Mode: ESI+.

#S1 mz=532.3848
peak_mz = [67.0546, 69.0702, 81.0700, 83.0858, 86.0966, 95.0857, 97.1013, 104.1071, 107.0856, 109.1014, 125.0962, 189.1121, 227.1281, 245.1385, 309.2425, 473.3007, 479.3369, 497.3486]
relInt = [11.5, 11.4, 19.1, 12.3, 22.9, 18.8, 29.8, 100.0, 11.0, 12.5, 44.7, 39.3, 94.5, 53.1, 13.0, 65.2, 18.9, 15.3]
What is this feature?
Fragment formulas: 245.1385 C12H21O5+, 227.1281 C12H19O4+. The ion is C28H54NO8+. Observed at 422 s.

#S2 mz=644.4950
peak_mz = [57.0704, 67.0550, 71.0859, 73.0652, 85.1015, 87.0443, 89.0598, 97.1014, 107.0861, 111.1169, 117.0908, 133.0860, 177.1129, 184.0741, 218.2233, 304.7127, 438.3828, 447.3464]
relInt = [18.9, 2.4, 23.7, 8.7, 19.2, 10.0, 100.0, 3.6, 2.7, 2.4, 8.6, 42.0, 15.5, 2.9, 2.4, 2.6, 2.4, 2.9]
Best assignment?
Likely formula C32H66O11 ([M+NH4]+, ion C32H70NO11+). Likely class: Organooxygen compounds. Observed at 422 s.
Chance of each structure for C32H66O11 [M+NH4]+: CCCCCCCCCCCCOCCOCCOCCOCCOCCOCCOCCOCCOCCOCCO 0.53; not listed 0.47

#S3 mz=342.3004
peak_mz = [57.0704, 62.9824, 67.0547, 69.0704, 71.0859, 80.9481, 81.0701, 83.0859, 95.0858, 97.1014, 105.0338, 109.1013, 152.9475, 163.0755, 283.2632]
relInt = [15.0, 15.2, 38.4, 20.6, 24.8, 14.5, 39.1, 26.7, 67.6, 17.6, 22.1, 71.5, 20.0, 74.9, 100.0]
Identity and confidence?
The ion is C20H40NO3+. Observed at 423 s.

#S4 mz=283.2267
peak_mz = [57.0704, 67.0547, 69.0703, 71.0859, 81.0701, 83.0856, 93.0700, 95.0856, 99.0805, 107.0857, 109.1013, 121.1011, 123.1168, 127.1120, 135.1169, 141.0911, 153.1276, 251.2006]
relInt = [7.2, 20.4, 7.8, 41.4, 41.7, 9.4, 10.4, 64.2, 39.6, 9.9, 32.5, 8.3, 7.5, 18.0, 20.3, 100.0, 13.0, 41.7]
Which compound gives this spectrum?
The ion is C17H31O3+. Observed at 423 s.

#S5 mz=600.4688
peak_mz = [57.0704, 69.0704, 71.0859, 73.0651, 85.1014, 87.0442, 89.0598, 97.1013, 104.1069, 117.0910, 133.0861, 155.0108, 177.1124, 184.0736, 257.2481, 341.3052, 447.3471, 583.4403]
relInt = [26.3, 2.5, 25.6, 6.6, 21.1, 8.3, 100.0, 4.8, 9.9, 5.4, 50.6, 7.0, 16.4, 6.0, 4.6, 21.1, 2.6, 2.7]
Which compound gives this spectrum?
The ion is C30H66NO10+. Likely class: Organooxygen compounds. Observed at 423 s.

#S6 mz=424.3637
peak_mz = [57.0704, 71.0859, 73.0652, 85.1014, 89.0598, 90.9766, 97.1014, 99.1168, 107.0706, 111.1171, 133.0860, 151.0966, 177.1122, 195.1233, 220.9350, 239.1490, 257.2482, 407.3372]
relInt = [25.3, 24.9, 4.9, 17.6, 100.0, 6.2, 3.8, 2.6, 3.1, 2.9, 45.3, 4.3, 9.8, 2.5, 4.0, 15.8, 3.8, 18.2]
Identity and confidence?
[M+NH4]+ of C22H46O6: Laureth-5, CCCCCCCCCCCCOCCOCCOCCOCCOCCO, or an isomer much like it. Likely class: Organooxygen compounds. Observed at 426 s.
Chance of each structure for C22H46O6 [M+NH4]+: Laureth-5, CCCCCCCCCCCCOCCOCCOCCOCCOCCO 0.35; CCCCCC(C)CCCCCOCCOCCOCCOCCOCCO 0.07; CCCCCCCCC(C)CCOCCOCCOCCOCCOCCO 0.06; CCCCCCC(C)CCCCOCCOCCOCCOCCOCCO 0.03; not listed 0.49

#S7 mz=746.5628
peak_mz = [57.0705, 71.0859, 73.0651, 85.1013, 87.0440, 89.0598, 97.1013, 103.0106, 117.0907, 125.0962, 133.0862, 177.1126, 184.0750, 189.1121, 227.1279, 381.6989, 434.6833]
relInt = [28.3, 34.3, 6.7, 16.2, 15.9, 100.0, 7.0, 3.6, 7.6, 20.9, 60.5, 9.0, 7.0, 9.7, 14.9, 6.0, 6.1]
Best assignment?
Assigned ions: 133.0862 C6H13O3+, 89.0598 C4H9O2+, 71.0859 C5H11+, 57.0705 C4H9+. Likely formula C37H76O13 ([M+NH4]+, ion C37H80NO13+). Likely class: Organooxygen compounds. Observed at 441 s.
Chance of each structure for C37H76O13 [M+NH4]+: CCCCCCCCCCCCCOCCOCCOCCOCCOCCOCCOCCOCCOCCOCCOCCOCCO 0.30; CC(C)CCCCCCCCCCOCCOCCOCCOCCOCCOCCOCCOCCOCCOCCOCCOCCO 0.06; not listed 0.64

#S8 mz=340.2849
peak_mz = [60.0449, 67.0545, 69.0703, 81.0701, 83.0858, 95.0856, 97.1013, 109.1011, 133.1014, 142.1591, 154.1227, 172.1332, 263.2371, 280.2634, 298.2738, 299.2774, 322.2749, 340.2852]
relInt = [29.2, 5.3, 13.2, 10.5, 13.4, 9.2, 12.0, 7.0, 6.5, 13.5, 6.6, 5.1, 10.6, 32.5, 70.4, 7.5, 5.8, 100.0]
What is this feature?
Fragment formulas: 298.2738 C18H36NO2+, 280.2634 C18H34NO+, 142.1591 C9H20N+, 60.0449 C2H6NO+. Likely formula C20H37NO3 ([M+H]+, ion C20H38NO3+). Likely class: Fatty Acyls. Observed at 442 s.

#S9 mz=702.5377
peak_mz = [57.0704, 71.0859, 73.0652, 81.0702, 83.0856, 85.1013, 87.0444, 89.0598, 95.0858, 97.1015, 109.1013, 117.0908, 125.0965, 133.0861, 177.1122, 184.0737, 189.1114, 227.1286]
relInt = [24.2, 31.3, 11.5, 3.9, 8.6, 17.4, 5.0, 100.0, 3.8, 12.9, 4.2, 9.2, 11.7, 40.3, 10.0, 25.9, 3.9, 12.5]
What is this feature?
Likely formula C35H72O12 ([M+NH4]+, ion C35H76NO12+). Likely class: Organooxygen compounds. Observed at 442 s.
Chance of each structure for C35H72O12 [M+NH4]+: CCCCCCCCCCCCCOCCOCCOCCOCCOCCOCCOCCOCCOCCOCCOCCO 0.30; CC(C)CCCCCCCCCCOCCOCCOCCOCCOCCOCCOCCOCCOCCOCCOCCO 0.08; not listed 0.62

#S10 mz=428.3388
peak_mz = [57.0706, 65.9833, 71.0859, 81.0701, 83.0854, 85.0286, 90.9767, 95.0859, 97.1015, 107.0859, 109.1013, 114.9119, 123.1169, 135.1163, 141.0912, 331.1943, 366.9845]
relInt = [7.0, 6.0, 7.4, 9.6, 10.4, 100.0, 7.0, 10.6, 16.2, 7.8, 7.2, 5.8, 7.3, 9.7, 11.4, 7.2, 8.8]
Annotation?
The ion is C24H46NO5+. Likely class: Fatty Acyls. Observed at 446 s.

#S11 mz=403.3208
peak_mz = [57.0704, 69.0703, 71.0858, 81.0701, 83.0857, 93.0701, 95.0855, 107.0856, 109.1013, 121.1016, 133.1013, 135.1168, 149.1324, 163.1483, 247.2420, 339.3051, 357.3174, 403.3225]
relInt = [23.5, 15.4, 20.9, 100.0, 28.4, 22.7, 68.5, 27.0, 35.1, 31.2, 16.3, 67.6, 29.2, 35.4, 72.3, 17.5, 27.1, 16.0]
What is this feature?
The ion is C26H43O3+. Observed at 447 s.

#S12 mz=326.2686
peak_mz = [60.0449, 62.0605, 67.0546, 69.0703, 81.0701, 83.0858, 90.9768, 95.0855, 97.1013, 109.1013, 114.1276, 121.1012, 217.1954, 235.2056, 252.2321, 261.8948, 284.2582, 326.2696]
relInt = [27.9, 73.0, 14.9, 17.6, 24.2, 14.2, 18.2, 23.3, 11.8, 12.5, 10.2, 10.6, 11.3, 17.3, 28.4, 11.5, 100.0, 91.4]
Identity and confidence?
Fragments: 284.2582 C17H34NO2+, 252.2321 C16H30NO+, 95.0855 C7H11+, 81.0701 C6H9+, 62.0605 C2H8NO+, 60.0449 C2H6NO+. The ion is C19H36NO3+. Observed at 452 s.

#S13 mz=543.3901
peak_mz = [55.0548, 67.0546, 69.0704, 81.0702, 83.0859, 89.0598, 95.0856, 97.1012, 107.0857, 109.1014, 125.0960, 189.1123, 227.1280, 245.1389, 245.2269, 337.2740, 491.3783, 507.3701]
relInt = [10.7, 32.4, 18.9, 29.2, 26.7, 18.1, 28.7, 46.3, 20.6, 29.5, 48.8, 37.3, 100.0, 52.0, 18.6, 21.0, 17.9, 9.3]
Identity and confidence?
Likely formula C30H54O8 ([M+H]+, ion C30H55O8+). Observed at 455 s.

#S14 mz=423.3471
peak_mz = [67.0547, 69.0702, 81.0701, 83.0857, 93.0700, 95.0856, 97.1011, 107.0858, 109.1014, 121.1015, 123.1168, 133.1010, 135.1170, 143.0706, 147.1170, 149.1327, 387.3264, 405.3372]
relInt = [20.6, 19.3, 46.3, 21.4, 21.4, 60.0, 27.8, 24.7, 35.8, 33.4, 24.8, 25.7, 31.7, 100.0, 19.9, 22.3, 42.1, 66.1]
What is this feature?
Peaks explained: 405.3372 C26H45O3+, 143.0706 C7H11O3+. Tentative composition C26H47O4+. Observed at 458 s.

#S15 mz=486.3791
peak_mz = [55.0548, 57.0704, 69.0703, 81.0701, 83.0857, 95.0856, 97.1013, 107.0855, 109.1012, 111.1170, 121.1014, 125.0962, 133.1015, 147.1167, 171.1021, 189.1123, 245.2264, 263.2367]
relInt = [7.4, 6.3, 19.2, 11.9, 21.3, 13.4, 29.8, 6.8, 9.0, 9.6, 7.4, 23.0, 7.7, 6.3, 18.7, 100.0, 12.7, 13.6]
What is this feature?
Fragment formulas: 189.1123 C9H17O4+, 125.0962 C8H13O+, 97.1013 C7H13+. Likely formula C27H48O6 ([M+NH4]+, ion C27H52NO6+). Observed at 462 s.

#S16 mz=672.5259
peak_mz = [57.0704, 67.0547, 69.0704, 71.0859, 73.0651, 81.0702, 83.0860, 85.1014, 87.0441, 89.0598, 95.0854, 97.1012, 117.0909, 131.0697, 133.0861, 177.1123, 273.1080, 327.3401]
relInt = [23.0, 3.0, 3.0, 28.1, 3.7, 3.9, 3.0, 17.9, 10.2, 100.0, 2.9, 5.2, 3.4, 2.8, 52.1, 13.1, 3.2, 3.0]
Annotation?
Fragments: 133.0861 C6H13O3+, 89.0598 C4H9O2+. Likely formula C34H70O11 ([M+NH4]+, ion C34H74NO11+). Likely class: Organooxygen compounds. Observed at 466 s.
Chance of each structure for C34H70O11 [M+NH4]+: CCCCCCCCCCCCCCOCCOCCOCCOCCOCCOCCOCCOCCOCCOCCO 0.57; not listed 0.43

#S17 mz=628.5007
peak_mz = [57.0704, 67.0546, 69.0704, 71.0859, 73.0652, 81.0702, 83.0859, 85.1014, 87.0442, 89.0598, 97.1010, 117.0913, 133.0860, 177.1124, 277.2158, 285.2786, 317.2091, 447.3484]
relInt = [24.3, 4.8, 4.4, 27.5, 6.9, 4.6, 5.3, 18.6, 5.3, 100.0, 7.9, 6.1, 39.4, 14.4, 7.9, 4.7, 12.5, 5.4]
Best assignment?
Peaks explained: 177.1124 C8H17O4+, 133.0860 C6H13O3+, 89.0598 C4H9O2+, 85.1014 C6H13+, 71.0859 C5H11+, 57.0704 C4H9+. Level 3: related to the [M+NH4]+ ion of Polidocanol, CCCCCCCCCCCCOCCOCCOCCOCCOCCOCCOCCOCCOCCO, with +C2H4 (+28.0313 Da). (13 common, 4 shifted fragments) Formula C32H66O10, [M+NH4]+. Most simply C2H4 more (chain two carbons longer, or two methyls), position undetermined. The scaffold is a hypothesis. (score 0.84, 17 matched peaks). Observed at 467 s.

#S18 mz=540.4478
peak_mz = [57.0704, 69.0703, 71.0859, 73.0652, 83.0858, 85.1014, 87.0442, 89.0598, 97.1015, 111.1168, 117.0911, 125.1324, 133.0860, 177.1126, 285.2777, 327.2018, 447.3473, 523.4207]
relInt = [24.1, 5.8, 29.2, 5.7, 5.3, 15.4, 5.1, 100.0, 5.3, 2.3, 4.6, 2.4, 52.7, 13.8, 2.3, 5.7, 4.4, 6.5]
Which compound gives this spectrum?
Likely formula C28H58O8 ([M+NH4]+, ion C28H62NO8+). Likely class: Organooxygen compounds. Observed at 469 s.
Chance of each structure for C28H58O8 [M+NH4]+: CCCCCCCCCCCCCCOCCOCCOCCOCCOCCOCCOCCO 0.61; not listed 0.39

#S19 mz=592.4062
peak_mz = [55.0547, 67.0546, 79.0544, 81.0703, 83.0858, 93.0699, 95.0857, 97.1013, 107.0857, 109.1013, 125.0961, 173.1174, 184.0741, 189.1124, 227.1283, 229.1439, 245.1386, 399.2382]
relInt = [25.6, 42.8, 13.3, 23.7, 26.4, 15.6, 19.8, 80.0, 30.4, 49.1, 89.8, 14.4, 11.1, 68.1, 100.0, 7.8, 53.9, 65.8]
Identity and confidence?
Likely formula C30H54O10 ([M+NH4]+, ion C30H58NO10+). Observed at 470 s.

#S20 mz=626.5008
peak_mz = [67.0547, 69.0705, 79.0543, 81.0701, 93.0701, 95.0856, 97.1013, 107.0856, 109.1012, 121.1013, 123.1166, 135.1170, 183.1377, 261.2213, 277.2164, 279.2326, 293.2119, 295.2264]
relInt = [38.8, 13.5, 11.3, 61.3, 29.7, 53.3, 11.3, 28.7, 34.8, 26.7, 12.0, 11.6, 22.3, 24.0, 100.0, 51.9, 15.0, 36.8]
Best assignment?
Likely formula C36H64O7 ([M+NH4]+, ion C36H68NO7+). Likely class: Fatty Acyls. Observed at 473 s.

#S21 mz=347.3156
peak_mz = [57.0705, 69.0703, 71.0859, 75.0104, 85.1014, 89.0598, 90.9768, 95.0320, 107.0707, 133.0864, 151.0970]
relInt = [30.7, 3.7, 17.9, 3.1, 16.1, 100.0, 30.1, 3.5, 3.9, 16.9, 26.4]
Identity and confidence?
Main product ions: 151.0970 C6H15O4+, 57.0705 C4H9+. Likely formula C20H42O4 ([M+H]+, ion C20H43O4+). Likely class: Organooxygen compounds. Observed at 475 s.
Chance of each structure for C20H42O4 [M+H]+: 2-[2-(2-tetradecoxyethoxy)ethoxy]ethanol, CCCCCCCCCCCCCCOCCOCCOCCO 0.54; not listed 0.46

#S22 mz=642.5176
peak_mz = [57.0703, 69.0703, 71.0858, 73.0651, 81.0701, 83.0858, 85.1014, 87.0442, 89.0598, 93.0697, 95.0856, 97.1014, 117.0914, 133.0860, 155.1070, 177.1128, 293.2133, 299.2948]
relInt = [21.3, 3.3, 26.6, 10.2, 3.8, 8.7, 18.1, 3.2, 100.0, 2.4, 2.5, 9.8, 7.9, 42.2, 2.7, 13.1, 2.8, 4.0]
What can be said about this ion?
Likely formula C33H68O10 ([M+NH4]+, ion C33H72NO10+). Likely class: Organooxygen compounds. Observed at 489 s.
Chance of each structure for C33H68O10 [M+NH4]+: CCCCCCCCCCCCCCCOCCOCCOCCOCCOCCOCCOCCOCCOCCO 0.30; not listed 0.70

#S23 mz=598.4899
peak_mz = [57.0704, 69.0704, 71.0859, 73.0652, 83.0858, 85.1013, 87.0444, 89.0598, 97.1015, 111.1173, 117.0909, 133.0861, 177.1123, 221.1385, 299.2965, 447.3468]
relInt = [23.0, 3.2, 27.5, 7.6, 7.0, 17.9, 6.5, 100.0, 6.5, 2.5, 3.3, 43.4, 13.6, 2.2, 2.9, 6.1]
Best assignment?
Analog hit: Polidocanol | CCCCCCCCCCCCOCCOCCOCCOCCOCCOCCOCCOCCOCCO | [M+NH4]+ | delta -1.9793 | +CH2 -O. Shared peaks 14, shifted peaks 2. Likely C31H64O9, observed as [M+NH4]+. The link is tentative. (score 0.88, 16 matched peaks). Observed at 490 s.

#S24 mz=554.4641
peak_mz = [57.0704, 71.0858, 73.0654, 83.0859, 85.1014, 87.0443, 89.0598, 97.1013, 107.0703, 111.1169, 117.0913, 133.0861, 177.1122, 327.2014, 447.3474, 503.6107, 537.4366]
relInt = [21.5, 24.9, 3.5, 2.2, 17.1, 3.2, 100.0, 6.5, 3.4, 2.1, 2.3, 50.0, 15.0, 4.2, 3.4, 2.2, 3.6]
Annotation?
Likely formula C29H60O8 ([M+NH4]+, ion C29H64NO8+). Likely class: Organooxygen compounds. Observed at 491 s.
Chance of each structure for C29H60O8 [M+NH4]+: CCCCCCCCCCCCCCCOCCOCCOCCOCCOCCOCCOCCO 0.30; not listed 0.70

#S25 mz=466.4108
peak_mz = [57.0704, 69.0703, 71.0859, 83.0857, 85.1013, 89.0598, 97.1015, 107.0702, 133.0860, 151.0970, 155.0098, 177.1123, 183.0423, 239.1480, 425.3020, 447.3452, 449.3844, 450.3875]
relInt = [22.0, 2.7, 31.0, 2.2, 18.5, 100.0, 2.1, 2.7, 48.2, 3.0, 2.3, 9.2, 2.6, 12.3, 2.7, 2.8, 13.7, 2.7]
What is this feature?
Peaks explained: 85.1013 C6H13+, 71.0859 C5H11+, 57.0704 C4H9+. Likely formula C25H52O6 ([M+NH4]+, ion C25H56NO6+). Likely class: Organooxygen compounds. Observed at 494 s.
Chance of each structure for C25H52O6 [M+NH4]+: CCCCCCCCCCCCCCCOCCOCCOCCOCCOCCO 0.30; not listed 0.70

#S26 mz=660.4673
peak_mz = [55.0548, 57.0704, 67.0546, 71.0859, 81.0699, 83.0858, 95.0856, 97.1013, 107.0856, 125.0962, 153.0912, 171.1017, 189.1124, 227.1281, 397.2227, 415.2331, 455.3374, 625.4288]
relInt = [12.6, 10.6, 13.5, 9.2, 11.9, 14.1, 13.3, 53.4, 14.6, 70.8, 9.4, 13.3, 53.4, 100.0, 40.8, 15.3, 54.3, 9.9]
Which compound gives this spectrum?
Likely formula C35H62O10 ([M+NH4]+, ion C35H66NO10+). Observed at 500 s.

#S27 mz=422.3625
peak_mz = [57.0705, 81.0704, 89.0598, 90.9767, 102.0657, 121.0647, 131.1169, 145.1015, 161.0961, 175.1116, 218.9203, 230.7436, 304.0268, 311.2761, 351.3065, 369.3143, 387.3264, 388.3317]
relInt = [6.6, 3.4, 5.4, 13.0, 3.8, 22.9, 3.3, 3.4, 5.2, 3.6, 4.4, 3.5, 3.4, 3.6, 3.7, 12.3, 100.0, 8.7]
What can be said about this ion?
Assigned ions: 387.3264 C26H43O2+, 369.3143 C26H41O+, 161.0961 C11H13O+, 121.0647 C8H9O+, 57.0705 C4H9+. The ion is C26H48NO3+. Observed at 507 s.
Chance of each structure for C26H44O3 [M+NH4]+: CC(C)CCCC(C)C1CCC2C3CCC(=O)C(C)(CCC(=O)O)C3CCC12C 0.29; CCOC(=O)CCC(C)C1CCC2C3CCC4CC(O)CCC4(C)C3CCC12C 0.15; not listed 0.56

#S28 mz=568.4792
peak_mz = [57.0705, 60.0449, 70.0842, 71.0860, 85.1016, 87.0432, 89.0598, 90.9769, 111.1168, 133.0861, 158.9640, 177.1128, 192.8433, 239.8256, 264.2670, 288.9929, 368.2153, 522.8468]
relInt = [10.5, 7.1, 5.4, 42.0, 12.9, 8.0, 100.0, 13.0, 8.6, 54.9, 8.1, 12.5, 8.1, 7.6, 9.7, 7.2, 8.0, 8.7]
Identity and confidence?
Likely formula C30H62O8 ([M+NH4]+, ion C30H66NO8+). Likely class: Organooxygen compounds. Observed at 513 s.
Chance of each structure for C30H62O8 [M+NH4]+: CCCCCCCCCCCCCCCCOCCOCCOCCOCCOCCOCCOCCO 0.30; not listed 0.70

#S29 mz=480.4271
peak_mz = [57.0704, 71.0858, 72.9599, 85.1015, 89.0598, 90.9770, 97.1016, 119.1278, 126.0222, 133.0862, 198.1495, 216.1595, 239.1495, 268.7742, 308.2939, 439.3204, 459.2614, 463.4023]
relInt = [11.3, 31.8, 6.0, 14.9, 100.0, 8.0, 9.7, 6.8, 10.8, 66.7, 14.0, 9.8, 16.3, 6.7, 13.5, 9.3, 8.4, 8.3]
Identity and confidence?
Likely formula C26H54O6 ([M+NH4]+, ion C26H58NO6+). Likely class: Organooxygen compounds. Observed at 516 s.
Chance of each structure for C26H54O6 [M+NH4]+: 2-[2-[2-[2-(2-hexadecoxyethoxy)ethoxy]ethoxy]ethoxy]ethanol, CCCCCCCCCCCCCCCCOCCOCCOCCOCCOCCO 0.30; not listed 0.70
